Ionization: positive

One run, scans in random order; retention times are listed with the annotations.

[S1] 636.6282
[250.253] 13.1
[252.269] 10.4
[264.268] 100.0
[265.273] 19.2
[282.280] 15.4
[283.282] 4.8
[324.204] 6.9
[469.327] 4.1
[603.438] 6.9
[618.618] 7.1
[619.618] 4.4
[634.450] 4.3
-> Main product ions: 282.280 C18H36NO+, 264.268 C18H34N+, 252.269 C17H34N+, 250.253 C17H32N+. Head-group and chain ions give ceramide: Cer 18:1;O2/23:0, C41H81NO3, [M+H]+. Double-bond positions are not determined. Observed at 8.7 min.

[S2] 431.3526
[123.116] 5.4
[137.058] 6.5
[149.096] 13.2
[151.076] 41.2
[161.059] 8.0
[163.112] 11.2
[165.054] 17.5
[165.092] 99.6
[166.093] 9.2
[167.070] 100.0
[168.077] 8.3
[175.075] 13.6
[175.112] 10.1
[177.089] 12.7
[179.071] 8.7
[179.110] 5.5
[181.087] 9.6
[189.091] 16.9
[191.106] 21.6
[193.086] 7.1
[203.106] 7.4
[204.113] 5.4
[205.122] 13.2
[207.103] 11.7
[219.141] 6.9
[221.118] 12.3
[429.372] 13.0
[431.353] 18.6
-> Assigned ions: 191.106 C12H15O2+, 189.091 C12H13O2+, 167.070 C9H11O3+, 165.092 C10H13O2+, 165.054 C9H9O3+, 151.076 C9H11O2+. Ion formula probably C28H47O3+. (p = 0.72). Observed at 8.8 min.

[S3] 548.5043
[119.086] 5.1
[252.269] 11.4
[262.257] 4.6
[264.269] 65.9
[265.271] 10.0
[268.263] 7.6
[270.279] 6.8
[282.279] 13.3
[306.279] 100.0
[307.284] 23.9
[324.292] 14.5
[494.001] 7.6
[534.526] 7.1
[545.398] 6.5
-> Main product ions: 306.279 C20H36NO+, 282.279 C18H36NO+, 270.279 C17H36NO+, 268.263 C17H34NO+, 264.269 C18H34N+, 252.269 C17H34N+. [M+H]+ of Cer 18:1;O2/17:2, C35H65NO3 (rule-based lipid annotation). Observed at 9.7 min.

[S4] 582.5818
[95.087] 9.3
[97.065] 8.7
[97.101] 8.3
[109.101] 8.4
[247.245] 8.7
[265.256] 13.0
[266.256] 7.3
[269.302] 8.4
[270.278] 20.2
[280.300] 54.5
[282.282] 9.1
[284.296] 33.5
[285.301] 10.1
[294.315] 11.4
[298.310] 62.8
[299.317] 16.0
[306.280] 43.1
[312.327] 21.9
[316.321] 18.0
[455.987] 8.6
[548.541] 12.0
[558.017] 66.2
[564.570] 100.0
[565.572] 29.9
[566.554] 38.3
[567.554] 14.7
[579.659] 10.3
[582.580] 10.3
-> Fragments: 564.570 C37H74NO2+, 298.310 C19H40NO+. Ion C37H76NO3+, likely [M+H]+ of C37H75NO3; structure open. Likely class: Sphingolipids. (p = 0.95). Observed at 9.8 min.

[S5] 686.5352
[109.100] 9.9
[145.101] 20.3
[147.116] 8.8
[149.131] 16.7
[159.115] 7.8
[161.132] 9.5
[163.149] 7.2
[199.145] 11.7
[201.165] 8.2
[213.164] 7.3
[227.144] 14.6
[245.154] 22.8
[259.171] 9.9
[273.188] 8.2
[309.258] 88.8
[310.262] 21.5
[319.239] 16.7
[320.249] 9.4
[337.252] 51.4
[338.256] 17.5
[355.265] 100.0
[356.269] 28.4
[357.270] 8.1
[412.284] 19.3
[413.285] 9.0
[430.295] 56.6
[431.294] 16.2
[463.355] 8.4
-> Assigned ions: 355.265 C24H35O2+, 309.258 C23H33+. Ion C42H72NO6+, likely [M+H]+ of C42H71NO6; structure open. Likely class: Steroids and steroid derivatives. (p = 0.96). Observed at 9.0 min.
Chance of each structure for C42H71NO6 [M+H]+: CCCCCCCCCCCCCCCC(=O)OC1CCC2(C)C(CCC3C2CC(=O)C2(C)C(C(C)CCC(=O)NCC(=O)O)CCC32)C1 (in silico) 0.18; something else 0.82

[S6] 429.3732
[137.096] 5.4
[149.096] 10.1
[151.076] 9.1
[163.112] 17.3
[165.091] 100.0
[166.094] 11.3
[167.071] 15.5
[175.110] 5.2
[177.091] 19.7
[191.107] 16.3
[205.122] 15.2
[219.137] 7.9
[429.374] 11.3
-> Assigned ions: 205.122 C13H17O2+, 191.107 C12H15O2+, 177.091 C11H13O2+, 165.091 C10H13O2+, 163.112 C11H15O+, 149.096 C10H13O+. Ion formula C29H49O2+; adduct and structure open. Likely class: Prenol lipids. (p = 0.99). Observed at 8.9 min.

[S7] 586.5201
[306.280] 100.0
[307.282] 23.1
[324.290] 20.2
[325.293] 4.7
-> Fragment formulas: 324.290 C20H38NO2+, 306.280 C20H36NO+. Ion C38H68NO3+, likely [M+H]+ of C38H67NO3; structure open. Likely class: Fatty Acyls. (p = 0.94). Observed at 9.6 min.
Chance of each structure for C38H67NO3 [M+H]+: CCCCCC=CCC=CCCCCCCCC(=O)NCCOC(=O)CCCCCCCC=CCC=CCCCCC (in silico) 0.18; CCCCCC=CCC=CCCCCCCCC(=O)N(CCO)C(=O)CCCCCCCC=CCC=CCCCCC 0.04; something else 0.78

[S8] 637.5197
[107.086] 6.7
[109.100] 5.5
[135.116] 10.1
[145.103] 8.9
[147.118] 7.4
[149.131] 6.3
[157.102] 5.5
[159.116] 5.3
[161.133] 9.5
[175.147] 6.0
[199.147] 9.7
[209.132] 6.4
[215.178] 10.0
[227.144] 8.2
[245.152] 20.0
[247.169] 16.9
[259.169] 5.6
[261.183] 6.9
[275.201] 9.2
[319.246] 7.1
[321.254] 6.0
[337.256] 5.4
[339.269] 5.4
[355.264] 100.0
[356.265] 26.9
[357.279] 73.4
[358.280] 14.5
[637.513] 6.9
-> Fragments: 357.279 C24H37O2+, 355.264 C24H35O2+, 245.152 C16H21O2+. [M+H-H2O]+ of C42H70O5: CCCCCC=CCC=CCCCCCCCC(=O)OC1CCC2(C)C(CCC3C2CC(O)C2(C)C(C(C)CCC(=O)O)CCC32)C1, or an isomer much like it. Likely class: Steroids and steroid derivatives. (p = 0.90). Observed at 9.2 min.
Chance of each structure for C42H70O5 [M+H-H2O]+: CCCCCC=CCC=CCCCCCCCC(=O)OC1CCC2(C)C(CCC3C2CC(O)C2(C)C(C(C)CCC(=O)O)CCC32)C1 0.35; CCCCCC=CCC=CCCCCCCCC(=O)OC1CCC2(C)C(C1)CC(O)C1C2CCC2(C)C(C(C)CCC(=O)O)CCC12 (in silico) 0.07; something else 0.58

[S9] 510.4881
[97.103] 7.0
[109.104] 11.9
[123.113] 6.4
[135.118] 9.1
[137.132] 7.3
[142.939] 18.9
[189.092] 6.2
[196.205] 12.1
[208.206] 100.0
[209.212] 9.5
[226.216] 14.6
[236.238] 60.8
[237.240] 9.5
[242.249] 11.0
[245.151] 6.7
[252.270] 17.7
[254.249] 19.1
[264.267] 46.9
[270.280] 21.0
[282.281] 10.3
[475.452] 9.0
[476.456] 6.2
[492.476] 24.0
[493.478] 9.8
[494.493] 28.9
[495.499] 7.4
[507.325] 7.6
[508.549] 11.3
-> Main product ions: 492.476 C32H62NO2+, 270.280 C17H36NO+, 264.267 C18H34N+, 254.249 C16H32NO+, 236.238 C16H30N+, 208.206 C14H26N+. ceramide; Cer 32:1;O2; C32H63NO3; [M+H]+. Only the total of carbons and double bonds is known. Observed at 9.1 min.

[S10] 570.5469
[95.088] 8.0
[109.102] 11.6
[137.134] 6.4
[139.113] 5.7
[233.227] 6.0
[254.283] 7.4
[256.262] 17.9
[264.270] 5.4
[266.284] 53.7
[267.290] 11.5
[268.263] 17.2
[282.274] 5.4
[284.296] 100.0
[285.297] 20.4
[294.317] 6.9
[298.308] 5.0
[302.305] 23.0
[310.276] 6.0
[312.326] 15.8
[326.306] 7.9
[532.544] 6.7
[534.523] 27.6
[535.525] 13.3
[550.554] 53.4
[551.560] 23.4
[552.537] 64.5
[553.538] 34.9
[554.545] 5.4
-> Peaks explained: 552.537 C35H70NO3+, 534.523 C35H68NO2+, 302.305 C18H40NO2+, 284.296 C18H38NO+, 266.284 C18H36N+, 256.262 C16H34NO+. [M+H]+ of Cer 35:0;O3, C35H71NO4. (p = 0.94). Observed at 9.4 min.

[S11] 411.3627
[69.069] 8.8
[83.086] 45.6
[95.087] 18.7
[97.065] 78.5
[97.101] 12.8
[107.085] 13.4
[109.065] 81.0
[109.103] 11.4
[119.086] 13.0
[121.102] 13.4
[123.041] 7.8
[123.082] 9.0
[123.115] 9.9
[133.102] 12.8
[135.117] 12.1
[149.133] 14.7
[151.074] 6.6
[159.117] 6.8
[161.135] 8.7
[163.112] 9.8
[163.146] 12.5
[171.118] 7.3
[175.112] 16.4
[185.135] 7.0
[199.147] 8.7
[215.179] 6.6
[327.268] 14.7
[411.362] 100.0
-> Peaks explained: 327.268 C23H35O+, 175.112 C12H15O+, 149.133 C11H17+, 109.065 C7H9O+, 97.065 C6H9O+, 83.086 C6H11+. Ion C29H47O+, likely [M+H]+ of C29H46O; structure open. Likely class: Steroids and steroid derivatives. (p = 0.93). Observed at 9.4 min.
Chance of each structure for C29H46O [M+H]+: Stigmasta-4,22-dien-3-one, CCC(C=CC(C)C1CCC2C3CCC4=CC(=O)CCC4(C)C3CCC12C)C(C)C 0.21; C=C(CCC(C)C1CCC2C3CCC4=CC(=O)CCC4(C)C3CCC12C)C(C)CC 0.03; something else 0.76

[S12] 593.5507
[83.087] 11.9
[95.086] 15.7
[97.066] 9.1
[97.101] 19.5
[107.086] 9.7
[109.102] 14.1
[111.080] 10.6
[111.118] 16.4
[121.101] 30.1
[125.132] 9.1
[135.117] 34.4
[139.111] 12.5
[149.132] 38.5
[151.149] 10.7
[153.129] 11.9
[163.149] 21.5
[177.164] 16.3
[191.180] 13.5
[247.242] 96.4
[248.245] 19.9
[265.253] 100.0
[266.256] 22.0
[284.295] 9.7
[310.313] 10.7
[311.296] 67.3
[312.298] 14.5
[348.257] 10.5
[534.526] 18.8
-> Fragments: 265.253 C18H33O+, 247.242 C18H31+. Ion formula C38H73O4+; adduct and structure open. (p = 0.99). Observed at 9.0 min.
